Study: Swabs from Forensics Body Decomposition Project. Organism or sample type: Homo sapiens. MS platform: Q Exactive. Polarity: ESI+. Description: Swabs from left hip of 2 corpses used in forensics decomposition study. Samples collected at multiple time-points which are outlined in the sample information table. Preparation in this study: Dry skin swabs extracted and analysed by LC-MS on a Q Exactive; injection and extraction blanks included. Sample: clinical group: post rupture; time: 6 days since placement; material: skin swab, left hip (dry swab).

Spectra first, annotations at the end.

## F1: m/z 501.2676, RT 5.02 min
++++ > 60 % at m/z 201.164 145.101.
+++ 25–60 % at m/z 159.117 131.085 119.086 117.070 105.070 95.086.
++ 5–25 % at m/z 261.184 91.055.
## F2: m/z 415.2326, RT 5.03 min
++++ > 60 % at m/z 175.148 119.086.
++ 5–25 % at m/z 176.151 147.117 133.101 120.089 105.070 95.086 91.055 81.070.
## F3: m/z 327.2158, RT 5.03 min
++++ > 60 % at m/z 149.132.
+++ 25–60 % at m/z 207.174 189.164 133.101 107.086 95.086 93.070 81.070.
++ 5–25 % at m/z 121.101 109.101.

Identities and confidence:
F1 (501.2676): Ion C25H41O10+, likely [M+H]+ of C25H40O10; structure open.
Assigned peaks: 91.055 = C7H7+ | 95.086 = C7H11+ | 105.070 = C8H9+ | 117.070 = C9H9+ | 119.086 = C9H11+ | 131.085 = C10H11+ | 145.101 = C11H13+ | 159.117 = C12H15+ | 201.164 = C15H21+ | 261.184 = C17H25O2+
F2 (415.2326): Ion C21H35O8+, likely [M+H]+ of C21H34O8; structure open.
Assigned peaks: 81.070 = C6H9+ | 91.055 = C7H7+ | 95.086 = C7H11+ | 105.070 = C8H9+ | 119.086 = C9H11+ | 147.117 = C11H15+ | 175.148 = C13H19+
Possible structures for C21H34O8 [M+H]+ (probability): CC(=O)OC(C)C=CC1=C(C)CC(OC2OC(CO)C(O)C(O)C2O)CC1(C)C (in silico), p=0.11 | something else, p=0.89
F3 (327.2158): Ion C18H31O5+, likely [M+H]+ of C18H30O5; structure open.
Assigned peaks: 81.070 = C6H9+ | 93.070 = C7H9+ | 95.086 = C7H11+ | 107.086 = C8H11+ | 109.101 = C8H13+ | 121.101 = C9H13+ | 149.132 = C11H17+ | 189.164 = C14H21+ | 207.174 = C14H23O+
